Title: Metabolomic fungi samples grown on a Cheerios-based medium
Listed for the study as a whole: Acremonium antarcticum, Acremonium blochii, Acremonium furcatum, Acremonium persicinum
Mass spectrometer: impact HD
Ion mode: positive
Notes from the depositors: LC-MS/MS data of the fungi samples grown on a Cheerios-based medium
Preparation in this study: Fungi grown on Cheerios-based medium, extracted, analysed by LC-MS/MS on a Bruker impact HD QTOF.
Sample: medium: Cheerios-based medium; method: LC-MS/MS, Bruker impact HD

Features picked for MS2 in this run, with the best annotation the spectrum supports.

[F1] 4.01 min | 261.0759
(177.0905 100) [C11H13O2+ (loss of C3O3)]|(219.0648 35) [C12H11O4+ (loss of C2H2O)]|(261.0755 34) [C14H13O5+ (precursor)]|(187.0751 30) [C12H11O2+ (loss of C2H2O3)]|(205.0859 29) [C12H13O3+ (loss of C2O2)]|(149.0955 18)|(215.0701 16) [C13H11O3+ (loss of CH2O2)]|(145.0639 16) [C10H9O+ (loss of C4H4O4)]|(162.0669 16) [C10H10O2+•]|(178.0943 10)|(243.0656 10)|(191.0704 10) [C11H11O3+ (loss of C3H2O2)]|(121.0640 8) [C8H9O+ (loss of C6H4O4)]|(117.0691 8) [C9H9+ (loss of C5H4O5)]|(163.0730 7)|(159.0795 7) [C11H11O+ (loss of C3H2O4)]|(144.0562 6)|(137.0583 5) [C8H9O2+ (loss of C6H4O3)]|(146.0705 5)|(217.0852 5) [C13H13O3+ (loss of CO2)]|(233.0815 5)|(220.0683 4)
Composition C14H13O5+; not identified further.

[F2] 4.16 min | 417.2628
(141.0539 100) [C7H9O3+]|(123.0437 25)|(157.1000 21) [C12H13+]|(159.1172 10) [C12H15+]|(171.1160 9) [C13H15+]|(142.0563 9)|(309.2242 8)|(173.1329 8)|(113.0589 7) [C6H9O2+]|(397.2388 6)|(381.2424 6) [C25H33O3+ (loss of 2 H2O)]|(291.2100 6) [C22H27+ (loss of C3H10O5)]|(399.2530 5) [C25H35O4+ (loss of H2O)]|(229.1228 5)|(158.1047 5)|(215.1424 4) [C15H19O+]|(323.2390 4)|(369.2377 4)|(169.1019 4)|(197.1302 4)|(123.0792 4)|(123.1158 4)
Composition C25H37O5+; not identified further.

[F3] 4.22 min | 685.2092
(405.1145 100) [C18H22NaO9+]|(685.2096 87) [C32H38NaO15+ (precursor)]|(387.1034 31) [C18H20NaO8+]|(303.0824 29) [C14H16NaO6+]|(406.1180 20)|(229.0666 13) [C8H14NaO6+]|(491.1503 11) [C22H28NaO11+ (loss of C10H10O4)]|(407.1256 10)|(301.0699 9) [C16H13O6+]|(217.0464 9) [C10H10NaO4+]|(534.1442 7)|(509.1673 7)|(285.0760 6)|(209.0780 6) [C9H14NaO4+]|(388.1061 6)|(423.1275 6) [C20H23O10+]|(581.1677 5)|(479.1279 5) [C24H24NaO9+]|(181.0842 5) [C10H13O3+]|(644.0793 4)|(492.1575 4)|(683.3159 4)
Ion C32H38NaO15+, likely [M+Na]+ of C32H38O15; structure open.
Chance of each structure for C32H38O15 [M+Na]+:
- CC1Cc2cc(O)cc(O)c2C(=O)OC(C)CC(=O)OC(C)Cc2cc(O)cc(O)c2C(=O)OC(C)CC(=O)OC(CO)CC(=O)O1 (0.13)
- CC1Cc2cc(O)cc(O)c2C(=O)OC(C)CC(=O)OCC(O)CC(=O)OC(C)Cc2cc(O)cc(O)c2C(=O)OC(C)CC(=O)O1 (0.10)
- none of these (0.77)

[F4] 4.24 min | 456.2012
(330.0971 100) [C17H16NO6+ (loss of C8H14O)]|(412.2120 94) [C24H30NO5+ (loss of CO2)]|(456.2012 40) [C25H30NO7+ (precursor)]|(302.1021 31) [C16H16NO5+ (loss of C9H14O2)]|(286.1075 31) [C16H16NO4+ (loss of C9H14O3)]|(413.2139 30)|(273.0992 29) [C15H15NO4+•]|(274.1054 28) [C15H16NO4+ (loss of C10H14O3)]|(329.0899 25)|(331.0999 18)|(394.2023 14)|(368.1844 13) [C22H26NO4+ (loss of C3H4O3)]|(414.1909 12) [C23H28NO6+ (loss of C2H2O)]|(386.1965 12)|(350.1737 10) [C22H24NO3+ (loss of C3H6O4)]|(246.0760 10) [C13H12NO4+]|(288.0868 10) [C15H14NO5+ (loss of C10H16O2)]|(301.0929 9)|(314.1020 8) [C17H16NO5+ (loss of C8H14O2)]|(384.2168 8) [C23H30NO4+ (loss of C2O3)]|(428.2096 8)|(287.1109 8)
Ion C25H30NO7+, likely [M+H]+ of C25H29NO7; structure open.
Chance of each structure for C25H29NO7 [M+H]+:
- CCCCCCCC(=O)C1=C2C=C3C=C(C=CC(=O)O)N(CCO)C=C3C(=O)C2(C)OC1=O (in silico) (0.13)
- none of these (0.87)

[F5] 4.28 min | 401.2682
(157.1001 100) [C12H13+]|(365.2472 54) [C25H33O2+ (loss of 2 H2O)]|(173.1324 41) [C13H17+]|(383.2573 39) [C25H35O3+ (loss of H2O)]|(171.1162 36) [C13H15+]|(231.1385 36)|(159.1165 33) [C12H15+]|(309.2205 33) [C22H29O+ (loss of C3H8O3)]|(401.2670 29) [C25H37O4+ (precursor)]|(213.1266 29) [C15H17O+ (loss of C10H20O3)]|(247.1678 27) [C16H23O2+ (loss of C9H14O2)]|(185.1323 27) [C14H17+]|(337.2518 24) [C24H33O+ (loss of CH2O2 + H2O)]|(291.2100 24) [C22H27+ (loss of C3H10O4)]|(229.1600 20)|(292.2167 20) [C22H28+•]|(158.1041 17)|(201.1639 16) [C15H21+]|(183.1171 15) [C14H15+]|(355.2625 14) [C24H35O2+ (loss of CH2O2)]|(327.2328 14)|(245.1523 13) [C16H21O2+ (loss of C9H16O2)]
Composition C25H37O4+; not identified further.

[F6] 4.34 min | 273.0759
(273.0761 100) [C15H13O5+ (precursor)]|(258.0523 13) [C14H10O5+•]|(230.0573 11) [C13H10O4+•]|(227.0695 10) [C14H11O3+ (loss of CH2O2)]|(199.0745 8) [C13H11O2+ (loss of C2H2O3)]|(255.0667 7)|(241.0486 5) [C14H9O4+ (loss of CH4O)]|(175.0734 5)|(214.0620 5) [C13H10O3+•]|(212.0459 5) [C13H8O3+•]|(229.0464 4)|(185.0589 4) [C12H9O2+ (loss of C3H4O3)]|(197.0619 4)|(169.0645 4) [C12H9O+ (loss of C3H4O4)]|(231.0643 4) [C13H11O4+ (loss of C2H2O)]|(213.0511 4)|(199.0392 4) [C12H7O3+ (loss of C3H6O2)]|(240.0415 3) [C14H8O4+•]|(184.0513 3) [C12H8O2+•]|(259.0591 3) [C14H11O5+ (loss of CH2)]|(158.0726 3) [C11H10O+•]|(123.0811 2)
Ion C15H13O5+, likely [M+H]+ of C15H12O5; structure open.
Chance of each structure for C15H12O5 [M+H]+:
- alternariol monomethyl ether, COc1cc(O)c2c(=O)oc3cc(O)cc(C)c3c2c1 (0.20)
- Toralactone, COc1cc(O)c2c(O)c3c(=O)oc(C)cc3cc2c1 (0.04)
- none of these (0.76)

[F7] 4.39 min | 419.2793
(365.2473 100) [C25H33O2+ (loss of 3 H2O)]|(383.2596 70)|(173.1321 56) [C13H17+]|(247.1696 56)|(355.2627 51) [C24H35O2+ (loss of CH2O2 + H2O)]|(219.1016 49) [C13H15O3+]|(327.2318 47) [C22H31O2+ (loss of C3H8O3)]|(337.2535 47)|(171.1162 43) [C13H15+]|(309.2205 42) [C22H29O+ (loss of C3H10O4)]|(159.1163 39) [C12H15+]|(201.1633 39) [C15H21+]|(187.1478 31) [C14H19+]|(229.0861 30)|(401.2690 30)|(366.2520 28)|(211.1486 27)|(384.2626 25)|(157.0997 25) [C12H13+]|(293.1009 24)|(213.1625 23) [C16H21+]|(247.0967 23)
Composition C25H39O5+; not identified further.

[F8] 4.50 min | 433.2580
(415.2480 100) [C25H35O5+ (loss of H2O)]|(211.1472 86) [C16H19+]|(209.1322 54) [C16H17+]|(109.1003 54) [C8H13+]|(123.1159 53) [C9H15+]|(183.1036 49)|(95.0850 47) [C7H11+]|(257.1914 46)|(255.1748 41)|(81.0708 36)|(159.1169 34) [C12H15+]|(229.1579 34) [C16H21O+]|(239.1805 34)|(351.3239 31)|(285.1864 30)|(341.2144 29)|(157.0989 27)|(379.3208 26)|(137.0961 25) [C9H13O+]|(241.1945 24) [C18H25+ (loss of C7H12O6)]|(387.2555 21)|(121.1005 21) [C9H13+]
Composition C25H37O6+; not identified further.

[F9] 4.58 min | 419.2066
(217.0856 100) [C13H13O3+]|(199.0749 78) [C13H11O2+]|(227.0701 70) [C14H11O3+ (loss of C9H20O4)]|(171.0798 60) [C12H11O+]|(245.0810 58)|(213.0542 47) [C13H9O3+]|(159.0798 46) [C11H11O+]|(231.0646 46) [C13H11O4+ (loss of C10H20O3)]|(143.0849 44) [C11H11+]|(187.0740 42) [C12H11O2+]|(255.0651 39)|(185.0589 33) [C12H9O2+]|(147.0794 33) [C10H11O+]|(175.0750 32) [C11H11O2+]|(203.0700 29) [C12H11O3+]|(157.0641 28) [C11H9O+]|(273.0756 27) [C15H13O5+ (loss of C8H18O2)]|(229.0853 24) [C14H13O3+ (loss of C9H18O4)]|(215.0699 24) [C13H11O3+]|(263.0905 22) [C14H15O5+ (loss of C9H16O2)]|(291.0855 22) [C15H15O6+ (loss of C8H16O)]|(133.0644 22) [C9H9O+]
Composition C23H31O7+; not identified further.

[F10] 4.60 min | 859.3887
(441.1884 100)|(442.1926 26)|(459.1993 24) [C25H31O8+]|(443.1996 10) [C32H27O2+]|(441.2595 9) [C25H38NaO5+]|(460.2039 6)|(438.1992 4)|(437.1938 4)|(343.1929 3)|(181.0816 3)|(442.2604 3)|(123.0409 2)|(439.2108 2)|(457.2406 2)|(209.0743 2)|(253.1049 2)
Composition C46H60NaO14+; not identified further.

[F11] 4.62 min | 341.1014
(326.0784 100) [C18H14O6+•]|(313.1071 94) [C18H17O5+ (loss of CO)]|(257.0445 84) [C14H9O5+ (loss of C5H8O)]|(341.1017 41) [C19H17O6+ (precursor)]|(271.0596 32) [C15H11O5+ (loss of C4H6O)]|(327.0815 20)|(314.1115 17)|(258.0473 13)|(229.0490 10) [C13H9O4+ (loss of C6H8O2)]|(272.0620 6)|(298.0860 4)|(328.0847 4)|(243.0629 4)|(295.0973 3)|(253.0473 3)|(299.0529 3)|(239.0314 3)|(311.0533 3)|(299.0877 3)|(259.0535 2)|(315.1159 2)|(209.0788 2)
Composition C19H17O6+; not identified further.

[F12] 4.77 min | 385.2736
(367.2632 100) [C25H35O2+ (loss of H2O)]|(385.2741 74) [C25H37O3+ (precursor)]|(239.1793 31) [C18H23+ (loss of C7H14O3)]|(368.2671 25)|(293.2263 24) [C22H29+ (loss of C3H8O3)]|(352.2401 20)|(225.1632 14) [C17H21+ (loss of C8H16O3)]|(185.1320 13) [C14H17+]|(171.1160 12) [C13H15+]|(297.1844 11) [C20H25O2+ (loss of C5H12O)]|(213.1635 11) [C16H21+ (loss of C9H16O3)]|(223.1476 10) [C17H19+ (loss of C8H18O3)]|(187.1482 10) [C14H19+ (loss of C11H18O3)]|(147.1162 10) [C11H15+]|(157.1005 9) [C12H13+]|(183.1165 9) [C14H15+]|(311.2371 9)|(294.2312 9)|(133.1007 9) [C10H13+]|(224.1542 9)|(159.1164 9) [C12H15+]|(173.1318 8) [C13H17+]
Composition C25H37O3+; not identified further.

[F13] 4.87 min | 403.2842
(157.0999 100) [C12H13+]|(365.2497 43)|(173.1310 38) [C13H17+]|(159.1157 33) [C12H15+]|(231.1384 31)|(291.2121 29)|(309.2207 26) [C22H29O+ (loss of C3H10O3)]|(213.1277 24)|(171.1166 24) [C13H15+]|(247.1684 21) [C16H23O2+ (loss of C9H16O2)]|(292.2168 20) [C22H28+•]|(185.1323 18) [C14H17+]|(383.2607 18)|(366.2486 18)|(401.2674 16)|(367.2647 16)|(337.2522 16) [C24H33O+ (loss of CH6O3)]|(201.1631 15) [C15H21+]|(199.1465 15) [C15H19+]|(229.1587 14) [C16H21O+ (loss of C9H18O3)]|(183.1161 14) [C14H15+]|(145.0998 12) [C11H13+]
Composition C25H39O4+; not identified further.

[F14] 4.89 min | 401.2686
(157.1005 100) [C12H13+]|(365.2475 42) [C25H33O2+ (loss of 2 H2O)]|(173.1319 35) [C13H17+]|(171.1165 30) [C13H15+]|(231.1377 28) [C15H19O2+ (loss of C10H18O2)]|(159.1157 25) [C12H15+]|(383.2585 24)|(291.2105 22) [C22H27+ (loss of C3H10O4)]|(213.1273 22) [C15H17O+ (loss of C10H20O3)]|(309.2208 21) [C22H29O+ (loss of C3H8O3)]|(247.1698 20)|(292.2166 20) [C22H28+•]|(185.1317 19) [C14H17+]|(337.2531 18)|(201.1632 18) [C15H21+]|(401.2686 16) [C25H37O4+ (precursor)]|(158.1045 15)|(183.1165 12) [C14H15+]|(229.1587 12) [C16H21O+ (loss of C9H16O3)]|(199.1478 12) [C15H19+]|(165.1262 12) [C11H17O+]|(245.1524 12) [C16H21O2+ (loss of C9H16O2)]
Composition C25H37O4+; not identified further.

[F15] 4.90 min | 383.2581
(157.1001 100) [C12H13+]|(213.1266 58) [C15H17O+ (loss of C10H18O2)]|(195.1152 21) [C15H15+ (loss of C10H20O3)]|(369.2789 20)|(173.1308 19)|(121.1007 19) [C9H13+]|(231.1392 18)|(365.2472 16) [C25H33O2+ (loss of H2O)]|(214.1321 15)|(159.1151 15)|(171.1142 14)|(165.1258 12) [C11H17O+]|(295.1682 12) [C20H23O2+ (loss of C5H12O)]|(185.1317 12) [C14H17+ (loss of C11H18O3)]|(135.1166 12) [C10H15+]|(367.2646 12)|(158.1046 11)|(199.1477 11) [C15H19+ (loss of C10H16O3)]|(147.1174 10)|(239.1789 10) [C18H23+ (loss of C7H12O3)]|(309.2194 10) [C22H29O+ (loss of C3H6O2)]|(123.1161 9) [C9H15+]
Composition C25H35O3+; not identified further.

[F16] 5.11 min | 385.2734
(157.1009 100) [C12H13+]|(231.1382 92)|(367.2635 67)|(183.1162 37) [C14H15+]|(385.2746 32) [C25H37O3+ (precursor)]|(293.2261 21) [C22H29+ (loss of C3H8O3)]|(185.1311 20) [C14H17+]|(239.1786 20) [C18H23+ (loss of C7H14O3)]|(171.1159 19) [C13H15+]|(197.1315 18) [C15H17+ (loss of C10H20O3)]|(158.1043 16)|(368.2665 14)|(232.1406 14)|(187.1474 13) [C14H19+ (loss of C11H18O3)]|(199.1484 13)|(223.1477 12) [C17H19+ (loss of C8H18O3)]|(145.0996 12)|(173.1324 11) [C13H17+]|(311.2375 11)|(123.1165 10) [C9H15+]|(211.1467 10) [C16H19+ (loss of C9H18O3)]|(294.2310 10)
Composition C25H37O3+; not identified further.

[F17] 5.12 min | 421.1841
(301.1424 100) [C18H21O4+ (loss of C4H8O4)]|(271.1325 85) [C17H19O3+ (loss of C5H10O5)]|(349.1439 43)|(201.0549 38)|(273.1476 35) [C17H21O3+ (loss of C5H8O5)]|(325.1432 34) [C20H21O4+ (loss of C2H8O4)]|(219.0647 34) [C12H11O4+]|(283.1350 34)|(337.1446 30)|(243.1367 25) [C16H19O2+ (loss of C6H10O6)]|(173.0587 24) [C11H9O2+]|(191.0699 23) [C11H11O3+]|(139.1109 22) [C9H15O+]|(217.0846 21) [C13H13O3+]|(297.1503 21)|(231.0642 19) [C13H11O4+ (loss of C9H18O4)]|(227.0707 18)|(385.1673 17)|(199.0740 16) [C13H11O2+]|(367.1569 16)|(189.0543 15) [C11H9O3+]|(421.1843 15) [C22H29O8+ (precursor)]
Ion C22H29O8+, likely [M+H]+ of C22H28O8; structure open.

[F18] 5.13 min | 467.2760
(407.2560 100) [C27H35O3+ (loss of H5NaO2)]|(408.2603 38)|(467.2770 30) [C27H40NaO5+ (precursor)]|(425.2659 27)|(426.2687 9)|(409.2606 5)|(367.2642 3)|(311.2391 2)
Ion C27H40NaO5+, likely [M+Na]+ of C27H40O5; structure open.

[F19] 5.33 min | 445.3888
(391.3564 100) [C26H47O2+ (loss of 3 H2O)]|(95.0846 89) [C7H11+]|(109.1008 88) [C8H13+]|(81.0699 75) [C6H9+]|(123.1160 60) [C9H15+]|(373.3506 41)|(392.3620 33)|(121.1016 30) [C9H13+]|(107.0851 29) [C8H11+]|(147.1171 25) [C11H15+]|(137.1321 24) [C10H17+]|(135.1169 24) [C10H15+]|(355.3357 23) [C26H43+ (loss of H10O5)]|(161.1344 22)|(97.0640 22) [C6H9O+]|(133.1008 22) [C10H13+]|(165.1626 21) [C12H21+]|(119.0835 19)|(149.1333 18)|(151.1107 17) [C10H15O+]|(123.0401 17)|(443.3329 17)
Ion C26H53O5+, likely [M+H]+ of C26H52O5; structure open.

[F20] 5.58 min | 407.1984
(199.0145 100) [C9H8ClO3+]|(201.0125 29)|(405.1671 10)|(200.0177 9)|(361.1743 8)|(171.0191 7) [C8H8ClO2+]|(177.1649 7)|(121.0996 7)|(196.9968 6)|(95.0853 5) [C7H11+]|(278.0514 5)|(391.3040 5)|(362.1742 5)|(213.0286 5)|(183.1159 4) [C14H15+]|(239.0459 4) [C12H12ClO3+ (loss of C11H20O)]|(135.1160 4) [C10H15+]|(109.1010 4) [C8H13+]|(107.0832 4)|(223.1494 4)|(81.0717 3)|(149.1325 3)
Ion C23H32ClO4+, likely [M+H]+ of C23H31ClO4; structure open.
Chance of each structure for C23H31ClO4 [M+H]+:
- Ilicicolin C, CC(=CCc1c(O)c(Cl)c(C)c(C=O)c1O)CCC1(C)C(C)CCC(=O)C1C (0.35)
- C=C1CCC(O)C(C)(C)C1CCC(C)=CCc1c(O)c(Cl)c(C)c(C=O)c1O (0.16)
- CC(C=CC1(C)C(C)CCC(O)C1C)=CCc1c(O)c(Cl)c(C)c(C=O)c1O (0.05)
- LL-Z1272alpha epoxide, CC(=CCc1c(O)c(Cl)c(C)c(C=O)c1O)CCC=C(C)CCC1OC1(C)C (0.04)
- none of these (0.40)
